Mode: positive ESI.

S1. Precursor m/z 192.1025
106.0646 | 33 "C7H8N+" / 107.0485 | 34 "C7H7O+" / 107.0729 | 122 "C7H9N+•" / 108.0806 | 158 "C7H10N+" / 132.0794 | 29 / 134.0605 | 243 "C8H8NO+" / 135.0444 | 67 "C8H7O2+" / 149.0842 | 254 "C9H11NO+•" / 150.0921 | 499 "C9H12NO+" / 151.0952 | 40 / 164.9854 | 40 / 174.0930 | 47 / 181.0751 | 33 / 192.1024 | 1000 "C11H14NO2+ (precursor)"
Call: Ion formula C11H14NO2+; adduct and structure open. Likely class: Pyridines and derivatives. Eluted at 148 s.

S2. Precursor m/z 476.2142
86.0980 | 111 / 123.0802 | 434 "C8H11O+" / 171.1168 | 170 "C13H15+" / 189.1263 | 122 / 197.0943 | 109 / 199.1114 | 1000 "C14H15O+" / 200.1152 | 192 / 215.1078 | 364 "C14H15O2+" / 217.1230 | 737 "C14H17O2+" / 218.1223 | 156 / 243.1024 | 151 "C15H15O3+" / 261.1125 | 627 "C15H17O4+" / 279.1217 | 114 / 437.1768 | 207
Call: Ion C21H34NO11+, likely [M+NH4]+ of C21H30O11; structure open. Eluted at 110 s.
Ranked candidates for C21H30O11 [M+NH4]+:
CC(C=CC1(O)C2(C)CC(OC3OC(CO)C(O)C(O)C3O)CC1(C)C(=O)O2)=CC(=O)O: 0.20
CC1C(OC2OC(CO)C(O)C(O)C2O)CCC2(C)C(O)c3ccoc3C(O)(C(=O)O)C12: 0.15
CC(C=CC1(O)C2(C)CC(OCC3OC(O)C(O)C(O)C3O)CC1(C)C(=O)O2)=CC(=O)O: 0.14
none of these: 0.51

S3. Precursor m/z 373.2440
84.0445 | 186 "C4H6NO+" / 86.0969 | 1000 "C5H12N+" / 109.1017 | 211 "C8H13+" / 131.1182 | 307 "C6H15N2O+" / 132.1020 | 415 "C6H14NO2+" / 135.1173 | 355 "C10H15+" / 137.0971 | 174 "C9H13O+" / 175.1481 | 203 "C13H19+" / 188.0716 | 196 "C11H10NO2+" / 193.1579 | 198 "C11H19N3+•" / 197.1283 | 566 "C10H17N2O2+" / 208.0955 | 206 / 242.1501 | 993 "C11H20N3O3+" / 243.1355 | 472 "C11H19N2O4+"
Call: Ion C17H33N4O5+, likely [M+H]+ of C17H32N4O5; structure open. Eluted at 181 s.

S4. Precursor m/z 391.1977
86.0958 | 90 "C5H12N+" / 120.0820 | 201 "C8H10N+" / 130.0651 | 96 "C9H8N+" / 130.0880 | 86 / 136.0771 | 128 / 146.0604 | 201 "C9H8NO+" / 159.0965 | 218 / 188.0703 | 1000 "C11H10NO2+" / 189.0741 | 116 / 205.0970 | 278 "C11H13N2O2+" / 214.1466 | 89 / 229.1507 | 74 / 292.1246 | 107 / 297.0745 | 129
Call: Ion C19H27N4O5+, likely [M+H]+ of C19H26N4O5; structure open. Eluted at 179 s.
Ranked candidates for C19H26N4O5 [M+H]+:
CC(C)C(N)C(=O)NC(CO)C(=O)NC(Cc1c[nH]c2ccccc12)C(=O)O: 0.49
none of these: 0.51

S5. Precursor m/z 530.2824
169.1345 | 345 "C9H17N2O+" / 171.1131 | 529 "C8H15N2O2+" / 173.1279 | 468 / 181.0970 | 646 "C9H13N2O2+" / 183.1117 | 179 "C7H13N5O+•" / 197.1292 | 631 "C10H17N2O2+" / 199.1080 | 810 "C9H15N2O3+" / 201.1238 | 410 "C9H17N2O3+" / 233.1144 | 250 "C9H17N2O5+" / 280.1671 | 354 "C14H22N3O3+" / 298.1767 | 773 "C14H24N3O4+" / 431.2130 | 1000 "C18H31N4O8+" / 432.2159 | 298 / 530.2817 | 726 "C23H40N5O9+ (precursor)"
Call: Ion C23H40N5O9+, likely [M+H]+ of C23H39N5O9; structure open. Likely class: Polypeptides. Eluted at 129 s.
Ranked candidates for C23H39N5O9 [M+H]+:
CC(C)C(N)C(=O)N1CCCC1C(=O)NC(C(=O)NC(C(=O)NC(CC(=O)O)C(=O)O)C(C)C)C(C)O (in silico): 0.19
none of these: 0.81

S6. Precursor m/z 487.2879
86.0971 | 1000 "C5H12N+" / 156.0301 | 301 / 157.1334 | 639 "C8H17N2O+" / 158.1393 | 127 / 173.0565 | 372 / 185.1286 | 880 "C9H17N2O2+" / 186.1314 | 139 / 190.0817 | 607 / 228.1337 | 214 "C8H16N6O2+•" / 242.0637 | 77 / 258.1439 | 96 / 286.1384 | 156 "C10H18N6O4+•" / 298.2162 | 89 / 303.1666 | 311 "C12H23N4O5+"
Call: Ion C21H39N6O7+, likely [M+H]+ of C21H38N6O7; structure open. Likely class: Polypeptides. Eluted at 151 s.

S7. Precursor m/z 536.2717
86.0975 | 297 "C5H12N+" / 120.0811 | 849 "C8H10N+" / 143.1181 | 965 "C7H15N2O+" / 148.0605 | 417 "C5H10NO4+" / 171.1124 | 260 "C8H15N2O2+" / 191.1182 | 996 "C11H15N2O+" / 192.1215 | 124 / 205.0972 | 130 "C11H13N2O2+" / 219.1130 | 926 "C12H15N2O2+" / 220.1158 | 125 / 261.1445 | 186 "C11H21N2O5+" / 276.1346 | 1000 "C14H18N3O3+" / 277.1369 | 179 / 361.2241 | 211
Call: Ion C25H38N5O8+, likely [M+H]+ of C25H37N5O8; structure open. Likely class: Polypeptides. Eluted at 191 s.
Ranked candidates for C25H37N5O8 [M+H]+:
CC(C)CC(NC(=O)CNC(=O)C(Cc1ccccc1)NC(=O)C(C)N)C(=O)NC(CCC(=O)O)C(=O)O (in silico): 0.06
CCC(C)C(NC(=O)CNC(=O)C(Cc1ccccc1)NC(=O)C(C)N)C(=O)NC(CCC(=O)O)C(=O)O (in silico): 0.05
none of these: 0.89

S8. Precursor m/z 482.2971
70.0659 | 117 "C4H8N+" / 109.1015 | 64 "C8H13+" / 116.0709 | 104 "C5H10NO2+" / 143.1172 | 80 / 169.1337 | 846 "C9H17N2O+" / 170.1365 | 93 / 197.1287 | 842 "C10H17N2O2+" / 198.1317 | 121 / 268.1653 | 1000 "C13H22N3O3+" / 269.1689 | 176 / 339.2383 | 120 / 367.2362 | 164 / 368.2397 | 71
Call: Ion C23H40N5O6+, likely [M+H]+ of C23H39N5O6; structure open. Likely class: Polypeptides. Eluted at 172 s.
Ranked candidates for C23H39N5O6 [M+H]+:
CC(NC(=O)C1CCCN1C(=O)C(N)C(C)C)C(=O)NC(C(=O)N1CCCC1C(=O)O)C(C)C (in silico): 0.11
none of these: 0.89

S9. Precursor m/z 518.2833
72.0823 | 279 / 133.0635 | 181 "C7H7N3+•" / 156.1397 | 120 / 159.1128 | 617 "C7H15N2O2+" / 169.0975 | 271 "C8H13N2O2+" / 171.1478 | 234 / 172.1547 | 101 / 187.1079 | 869 "C8H15N2O3+" / 188.1110 | 135 / 199.1451 | 258 "C10H19N2O2+" / 233.1146 | 527 "C9H17N2O5+" / 268.1655 | 1000 "C13H22N3O3+" / 286.1762 | 411 "C13H24N3O4+" / 357.2473 | 146
Call: Ion C22H40N5O9+, likely [M+H]+ of C22H39N5O9; structure open. Eluted at 140 s.
Ranked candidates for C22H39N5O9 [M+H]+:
CC(C)C(N)C(=O)NC(CO)C(=O)NC(C(=O)NC(C(=O)NC(CC(=O)O)C(=O)O)C(C)C)C(C)C (in silico): 0.11
CC(C)C(NC(=O)C(N)CO)C(=O)NC(C(=O)NC(C(=O)NC(CC(=O)O)C(=O)O)C(C)C)C(C)C (in silico): 0.05
none of these: 0.84

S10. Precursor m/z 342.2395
70.0655 | 148 "C4H8N+" / 72.0834 | 86 / 86.0968 | 1000 "C5H12N+" / 91.0549 | 69 "C7H7+" / 107.0488 | 73 "C7H7O+" / 120.0793 | 73 / 136.0750 | 111 "C8H10NO+" / 137.0596 | 88 "C8H9O2+" / 183.1492 | 94 "C10H19N2O+" / 185.1653 | 588 "C10H21N2O+" / 213.1589 | 93 / 224.1290 | 129 "C12H18NO3+" / 229.1543 | 583 "C11H21N2O3+" / 231.1671 | 142
Call: Ion C17H32N3O4+, likely [M+H]+ of C17H31N3O4; structure open. Likely class: Carboxylic acids and derivatives. Eluted at 190 s.

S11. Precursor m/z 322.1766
72.0815 | 310 "C4H10N+" / 98.9765 | 102 / 120.0811 | 752 "C8H10N+" / 121.0855 | 85 / 129.1026 | 1000 "C6H13N2O+" / 147.1170 | 146 "C11H15+" / 158.9980 | 93 / 166.0860 | 153 "C9H12NO2+" / 170.9972 | 184 / 189.0083 | 357 / 231.0194 | 85 / 249.0291 | 255 / 267.0372 | 100 / 291.0409 | 90
Call: Ion C16H24N3O4+, likely [M+H]+ of C16H23N3O4; structure open. Eluted at 169 s.

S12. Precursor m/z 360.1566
86.0957 | 79 "C5H12N+" / 130.0524 | 75 / 144.0789 | 92 / 156.0815 | 93 "C11H10N+" / 158.0970 | 1000 "C11H12N+" / 159.1003 | 108 / 163.0400 | 79 "C9H7O3+" / 168.0798 | 161 / 170.0973 | 126 "C12H12N+" / 184.0773 | 64 / 185.0549 | 110 / 185.1074 | 124 "C12H13N2+" / 199.1779 | 64 / 249.0716 | 59
Call: Ion C18H22N3O5+, likely [M+H]+ of C18H21N3O5; structure open. Eluted at 115 s.
Ranked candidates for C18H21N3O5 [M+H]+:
CC1NC(C(=O)NC(CCC(=O)O)C(=O)O)Cc2c1[nH]c1ccccc21 (in silico): 0.22
none of these: 0.78

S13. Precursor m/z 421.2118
86.0969 | 644 "C5H12N+" / 104.0530 | 236 "C4H10NS+" / 131.0822 | 226 "C5H11N2O2+" / 142.1239 | 409 "C8H16NO+" / 149.0109 | 335 / 150.0588 | 1000 "C5H12NO2S+" / 152.1082 | 307 "C9H14NO+" / 159.0768 | 734 "C6H11N2O3+" / 163.0393 | 606 "C9H7O3+" / 187.1453 | 784 "C9H19N2O2+" / 197.1285 | 396 "C10H17N2O2+" / 207.0802 | 643 / 215.1398 | 271 "C10H19N2O3+" / 308.1266 | 410
Call: Ion C17H33N4O6S+, likely [M+H]+ of C17H32N4O6S; structure open. Likely class: Polypeptides. Eluted at 133 s.
Ranked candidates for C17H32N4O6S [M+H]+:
CSCCC(NC(=O)CNC(=O)C(NC(=O)C(N)CC(C)C)C(C)O)C(=O)O (in silico): 0.06
CCC(C)C(N)C(=O)NC(C(=O)NCC(=O)NC(CCSC)C(=O)O)C(C)O (in silico): 0.04
none of these: 0.90

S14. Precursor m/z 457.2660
70.0664 | 98 / 86.0971 | 65 "C5H12N+" / 185.1651 | 135 "C10H21N2O+" / 245.1135 | 1000 "C10H17N2O5+" / 246.1171 | 112
Call: Ion formula C21H37N4O7+; adduct and structure open. Likely class: Polypeptides. Eluted at 136 s.

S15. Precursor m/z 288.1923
72.0817 | 337 "C4H10N+" / 86.0972 | 196 "C5H12N+" / 129.1024 | 1000 "C6H13N2O+" / 130.1059 | 62 / 132.1030 | 61 "C6H14NO2+" / 143.1185 | 66 "C7H15N2O+" / 158.0826 | 51
Call: Ion C13H26N3O4+, likely [M+H]+ of C13H25N3O4; structure open. Likely class: Carboxylic acids and derivatives. Eluted at 144 s.
Ranked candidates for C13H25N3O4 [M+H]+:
Gly-Val-Leu, CC(C)CC(NC(=O)C(NC(=O)CN)C(C)C)C(=O)O: 0.32
Gly-Val-Ile, CCC(C)C(NC(=O)C(NC(=O)CN)C(C)C)C(=O)O: 0.07
none of these: 0.61

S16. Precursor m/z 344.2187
70.0663 | 424 / 108.0450 | 318 "C6H6NO+" / 124.0870 | 161 "C6H10N3+" / 148.0962 | 586 "C6H14NO3+" / 156.0129 | 269 / 158.0803 | 159 / 180.0454 | 179 / 200.1281 | 190 "C10H18NO3+" / 204.0415 | 199 / 215.1304 | 161 "C14H17NO+•" / 245.1495 | 1000 "C11H21N2O4+" / 279.0909 | 237 / 298.0653 | 182 / 335.0472 | 287
Call: Ion C16H30N3O5+, likely [M+H]+ of C16H29N3O5; structure open. Eluted at 158 s.

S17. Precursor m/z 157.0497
84.0160 | 193 / 85.0300 | 76 / 86.0977 | 67 / 90.9498 | 63 / 93.0208 | 291 / 96.0209 | 76 / 100.9915 | 68 / 112.0302 | 92 / 112.9896 | 65 / 114.0325 | 123 / 130.9961 | 55 / 142.0267 | 1000 "C6H6O4+•" / 149.0137 | 76 / 157.0495 | 604 "C7H9O4+ (precursor)"
Call: Ion C7H9O4+, likely [M+H]+ of C7H8O4; structure open. Likely class: Pyrans. Eluted at 136 s.
Ranked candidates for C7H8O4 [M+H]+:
2,3-dimethoxypyran-4-one, COc1occc(=O)c1OC: 0.17
5-hydroxy-3-methoxy-2-methylpyran-4-one, COc1c(C)occ(O)c1=O (in silico): 0.04
none of these: 0.79

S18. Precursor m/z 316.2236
86.0972 | 1000 "C5H12N+" / 87.1010 | 78 / 123.0439 | 55 "C7H7O2+" / 132.1025 | 68 "C6H14NO2+" / 147.0447 | 43 "C9H7O2+" / 157.1341 | 674 "C8H17N2O+" / 158.1370 | 76 / 165.0556 | 146 "C9H9O3+" / 185.1288 | 67 "C9H17N2O2+" / 245.1866 | 58 "C12H25N2O3+"
Call: Ion C15H30N3O4+, likely [M+H]+ of C15H29N3O4; structure open. Eluted at 185 s.
Ranked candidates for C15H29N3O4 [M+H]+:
Ala-Ile-Ile, CCC(C)C(NC(=O)C(NC(=O)C(C)N)C(C)CC)C(=O)O: 0.08
Ala-Ile-Leu, CCC(C)C(NC(=O)C(C)N)C(=O)NC(CC(C)C)C(=O)O: 0.06
Ala-Leu-Ile, CCC(C)C(NC(=O)C(CC(C)C)NC(=O)C(C)N)C(=O)O: 0.05
Ala-Leu-Leu, CC(C)CC(NC(=O)C(CC(C)C)NC(=O)C(C)N)C(=O)O: 0.03
none of these: 0.78

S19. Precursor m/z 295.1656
91.0552 | 197 "C7H7+" / 110.0709 | 113 / 119.0497 | 164 "C8H7O+" / 119.0742 | 59 / 120.0807 | 101 "C8H10N+" / 129.1036 | 46 / 130.0865 | 42 "C6H12NO2+" / 136.0764 | 1000 "C8H10NO+" / 137.0789 | 131 / 147.1112 | 43 / 170.0971 | 53 "C12H12N+" / 212.1065 | 54 "C14H14NO+" / 230.1150 | 86 / 248.1306 | 53
Call: H-Tyr-Leu-OH, CC(C)CC(NC(=O)C(N)Cc1ccc(O)cc1)C(=O)O or a close isomer (C15H22N2O4, [M+H]+). Likely class: Carboxylic acids and derivatives. Eluted at 86 s.
Ranked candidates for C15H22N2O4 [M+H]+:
H-Tyr-Leu-OH, CC(C)CC(NC(=O)C(N)Cc1ccc(O)cc1)C(=O)O: 0.19
H-Tyr-Ile-OH, CCC(C)C(NC(=O)C(N)Cc1ccc(O)cc1)C(=O)O: 0.09
none of these: 0.72

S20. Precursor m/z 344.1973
113.1070 | 94 "C6H13N2+" / 130.0642 | 55 / 141.1028 | 205 "C7H13N2O+" / 143.0731 | 112 "C10H9N+•" / 144.0810 | 95 "C10H10N+" / 158.0970 | 1000 "C11H12N+" / 159.1015 | 125 / 168.0810 | 168 "C12H10N+" / 170.0612 | 44 "C11H8NO+" / 170.0968 | 115 "C12H12N+" / 185.1069 | 91 "C12H13N2+" / 196.0751 | 67
Call: Ion C19H26N3O3+, likely [M+H]+ of C19H25N3O3; structure open. Eluted at 212 s.
Ranked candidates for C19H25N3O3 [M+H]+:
CC(C)CC(NC(=O)C1Cc2c([nH]c3ccccc23)C(C)N1)C(=O)O (in silico): 0.08
CCC(C)C(NC(=O)C1Cc2c([nH]c3ccccc23)C(C)N1)C(=O)O (in silico): 0.05
none of these: 0.87

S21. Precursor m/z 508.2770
86.0968 | 656 "C5H12N+" / 120.0805 | 95 "C8H10N+" / 129.1029 | 1000 "C6H13N2O+" / 136.0756 | 376 "C8H10NO+" / 143.1179 | 144 "C7H15N2O+" / 157.0971 | 479 "C7H13N2O2+" / 165.0549 | 160 "C9H9O3+" / 171.1120 | 221 / 182.0823 | 632 "C9H12NO3+" / 193.0989 | 167 / 200.1297 | 104 / 239.1037 | 523 "C11H15N2O4+" / 270.1808 | 113 "C13H24N3O3+" / 352.1877 | 190 "C17H26N3O5+"
Call: Ion C24H38N5O7+, likely [M+H]+ of C24H37N5O7; structure open. Likely class: Polypeptides. Eluted at 189 s.

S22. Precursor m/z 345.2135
72.0824 | 270 / 86.0977 | 808 / 87.0558 | 130 "C3H7N2O+" / 88.0402 | 140 "C3H6NO2+" / 127.0863 | 567 "C6H11N2O+" / 132.1027 | 228 "C6H14NO2+" / 141.1027 | 740 "C7H13N2O+" / 142.1057 | 126 / 152.0719 | 312 "C8H10NO2+" / 156.1023 | 360 "C8H14NO2+" / 169.0975 | 431 "C8H13N2O2+" / 186.1249 | 748 "C8H16N3O2+" / 201.1238 | 1000 "C9H17N2O3+" / 253.1666 | 360 "C12H21N4O2+"
Call: Ion C15H29N4O5+, likely [M+H]+ of C15H28N4O5; structure open. Eluted at 141 s.
Ranked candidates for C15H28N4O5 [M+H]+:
Asn-Val-Leu, CC(C)CC(NC(=O)C(NC(=O)C(N)CC(N)=O)C(C)C)C(=O)O: 0.19
Asn-Val-Ile, CCC(C)C(NC(=O)C(NC(=O)C(N)CC(N)=O)C(C)C)C(=O)O: 0.05
none of these: 0.76

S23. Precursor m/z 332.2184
86.0970 | 523 "C5H12N+" / 127.0868 | 154 "C6H11N2O+" / 132.1028 | 160 "C6H14NO2+" / 143.0740 | 132 "C10H9N+•" / 144.0815 | 137 "C10H10N+" / 158.0969 | 1000 "C11H12N+" / 159.0978 | 153 / 168.0809 | 138 "C12H10N+" / 170.0605 | 73 "C11H8NO+" / 170.0966 | 147 "C12H12N+" / 173.1292 | 660 "C8H17N2O2+" / 185.1077 | 122 "C12H13N2+" / 201.1238 | 69 "C9H17N2O3+" / 219.1349 | 191 "C9H19N2O4+"
Call: Ion formula C15H30N3O5+; adduct and structure open. Eluted at 183 s.

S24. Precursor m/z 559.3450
86.0971 | 362 "C5H12N+" / 129.1023 | 227 "C6H13N2O+" / 157.0980 | 191 "C7H13N2O2+" / 157.1339 | 1000 "C8H17N2O+" / 171.1135 | 216 "C8H15N2O2+" / 185.1289 | 800 "C9H17N2O2+" / 205.1190 | 214 "C8H17N2O4+" / 270.1811 | 243 "C13H24N3O3+" / 298.2119 | 145 / 312.1915 | 160 "C15H26N3O4+" / 341.2188 | 157 / 355.2341 | 472 / 375.2266 | 160 / 426.3097 | 130
Call: Ion C25H47N6O8+, likely [M+H]+ of C25H46N6O8; structure open. Likely class: Polypeptides. Eluted at 193 s.

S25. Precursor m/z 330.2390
72.0817 | 252 "C4H10N+" / 86.0971 | 1000 "C5H12N+" / 121.1010 | 204 "C9H13+" / 125.0967 | 175 "C8H13O+" / 135.0818 | 136 / 149.0959 | 147 "C10H13O+" / 167.1075 | 381 "C10H15O2+" / 173.1331 | 334 "C13H17+" / 185.1658 | 699 "C10H21N2O+" / 191.1440 | 844 "C13H19O+" / 192.1476 | 159 / 209.1522 | 269 "C11H19N3O+•" / 231.1710 | 188 "C11H23N2O3+" / 241.1268 | 320
Call: Ion C16H32N3O4+, likely [M+H]+ of C16H31N3O4; structure open. Eluted at 165 s.
Ranked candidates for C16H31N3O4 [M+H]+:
Leu-Val-Val, CC(C)CC(N)C(=O)NC(C(=O)NC(C(=O)O)C(C)C)C(C)C: 0.11
none of these: 0.89

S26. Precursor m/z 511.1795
120.0806 | 21 / 156.1377 | 24 / 163.0379 | 21 "C7H8NaO3+" / 215.0560 | 20 "C9H11O6+" / 216.0767 | 75 "C11H13NaO3+•" / 217.0810 | 40 / 223.1359 | 19 / 229.0686 | 21 "C8H14NaO6+" / 300.1929 | 27 / 317.0854 | 326 "C11H18NaO9+" / 318.0883 | 31 / 351.1255 | 85 / 379.1363 | 43 "C17H24NaO8+" / 511.1802 | 1000 "C22H32NaO12+ (precursor)"
Call: Ion C22H32NaO12+, likely [M+Na]+ of C22H32O12; structure open. Likely class: Organooxygen compounds. Eluted at 210 s.

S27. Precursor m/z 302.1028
79.0566 | 73 / 103.0541 | 210 "C8H7+" / 107.0509 | 99 / 124.0396 | 96 "C6H6NO2+" / 131.0491 | 89 "C9H7O+" / 134.0608 | 97 "C8H8NO+" / 152.0350 | 123 "C7H6NO3+" / 153.0445 | 162 / 160.0401 | 135 "C9H6NO2+" / 164.0342 | 158 "C8H6NO3+" / 211.1003 | 71 / 238.0868 | 94 "C15H12NO2+" / 256.0971 | 1000 "C15H14NO3+" / 257.1020 | 125
Call: Ion C16H16NO5+, likely [M+H]+ of C16H15NO5; structure open. Likely class: Carboxylic acids and derivatives. Eluted at 241 s.
Ranked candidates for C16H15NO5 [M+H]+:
O=C(O)c1ccc(O)c(NC(Cc2ccccc2)C(=O)O)c1: 0.14
none of these: 0.86

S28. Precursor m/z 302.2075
84.0814 | 77 "C5H10N+" / 86.0971 | 1000 "C5H12N+" / 102.0921 | 292 "C5H12NO+" / 132.1019 | 154 "C6H14NO2+" / 133.1052 | 92 / 143.1184 | 456 "C7H15N2O+" / 145.0484 | 129 / 156.1365 | 161 / 159.0667 | 82 / 167.0227 | 85 / 189.1234 | 100 "C8H17N2O3+" / 191.0201 | 82 / 202.1072 | 134 "C9H16NO4+" / 216.1221 | 75
Call: Ion C14H28N3O4+, likely [M+H]+ of C14H27N3O4; structure open. Eluted at 180 s.

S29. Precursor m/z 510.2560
116.0710 | 193 "C5H10NO2+" / 120.0810 | 157 "C8H10N+" / 129.1022 | 429 "C6H13N2O+" / 143.0813 | 89 "C6H11N2O2+" / 157.0988 | 118 / 161.0931 | 213 "C6H13N2O3+" / 166.0862 | 250 "C9H12NO2+" / 171.0769 | 783 "C7H11N2O3+" / 189.0873 | 177 "C7H13N2O4+" / 228.0983 | 1000 "C9H14N3O4+" / 229.1014 | 130 / 246.1091 | 347 "C9H16N3O5+" / 317.1823 | 236 "C13H25N4O5+" / 345.1764 | 87 "C14H25N4O6+"
Call: Ion C23H36N5O8+, likely [M+H]+ of C23H35N5O8; structure open. Likely class: Polypeptides. Eluted at 175 s.
Ranked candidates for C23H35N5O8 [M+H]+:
CC(C)C(NC(=O)CNC(=O)C(NC(=O)C(N)CO)C(C)O)C(=O)NC(Cc1ccccc1)C(=O)O (in silico): 0.15
none of these: 0.85

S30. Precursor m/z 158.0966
84.0175 | 62 / 93.0206 | 510 / 115.0548 | 102 "C9H7+" / 116.0606 | 124 / 117.0577 | 139 "C8H7N+•" / 128.0588 | 55 / 130.0651 | 114 "C9H8N+" / 131.0022 | 76 / 142.0663 | 84 "C10H8N+" / 143.0733 | 1000 "C10H9N+•" / 144.0760 | 112 / 149.0105 | 129 / 156.0783 | 76 / 158.0964 | 141 "C11H12N+ (precursor)"
Call: Ion formula C11H12N+; adduct and structure open. Possibly formed in the source. Eluted at 112 s.

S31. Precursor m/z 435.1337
118.0652 | 151 "C8H8N+" / 124.0870 | 866 "C6H10N3+" / 146.0598 | 184 "C9H8NO+" / 191.0575 | 223 "C8H7N4O2+" / 204.0438 | 986 "C6H10N3O3S+" / 230.0818 | 229 / 232.0970 | 211 "C13H14NO3+" / 246.0740 | 184 / 248.0918 | 153 "C13H14NO4+" / 250.1080 | 181 "C13H16NO4+" / 266.1027 | 172 "C13H16NO5+" / 417.1223 | 1000 "C19H21N4O5S+" / 418.1262 | 225 / 435.1342 | 348 "C19H23N4O6S+ (precursor)"
Call: Ion C19H23N4O6S+, likely [M+H]+ of C19H22N4O6S; structure open. Likely class: Benzene and substituted derivatives. Eluted at 203 s.

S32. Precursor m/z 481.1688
120.0822 | 67 / 136.0769 | 60 / 137.0600 | 42 "C8H9O2+" / 257.1148 | 46 "C14H18NaO3+" / 275.1281 | 41 "C16H19O4+" / 276.1307 | 43 / 319.1151 | 40 "C15H20NaO6+" / 419.1694 | 56 "C20H28NaO8+" / 437.1231 | 40 / 437.1779 | 692 "C20H30NaO9+" / 438.1781 | 161 / 481.1682 | 1000 "C21H30NaO11+ (precursor)"
Call: Ion C21H30NaO11+, likely [M+Na]+ of C21H30O11; structure open. Eluted at 106 s.

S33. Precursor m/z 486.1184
130.0489 | 193 / 145.0607 | 1000 "C5H9N2O3+" / 146.0644 | 87 / 149.0051 | 92 "C8H5OS+" / 195.0105 | 250 "C7H5N3O2S+•" / 196.0133 | 64 / 199.0727 | 90 "C8H11N2O4+" / 211.0691 | 133 / 219.0117 | 61 "C11H7O3S+" / 236.0392 | 72 / 237.0191 | 50 / 264.0343 | 192 / 265.0377 | 54 / 411.0820 | 51
Call: Ion C19H24N3O10S+, likely [M+H]+ of C19H23N3O10S; structure open. Likely class: Carboxylic acids and derivatives. Eluted at 115 s.
Ranked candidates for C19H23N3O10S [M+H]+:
NC(CCC(=O)NC(CSC(=Cc1ccc(O)c(O)c1)C(=O)O)C(=O)NCC(=O)O)C(=O)O: 0.30
NC(CCC(=O)NC(CSc1c(C=CC(=O)O)ccc(O)c1O)C(=O)NCC(=O)O)C(=O)O: 0.18
none of these: 0.52

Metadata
Source: Malus domestica
MS platform: maXis
Study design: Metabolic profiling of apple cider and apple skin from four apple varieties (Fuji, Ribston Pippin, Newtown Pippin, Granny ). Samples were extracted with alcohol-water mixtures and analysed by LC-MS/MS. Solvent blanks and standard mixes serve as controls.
Run details: strain: Ribston Pippin; material: apple cider
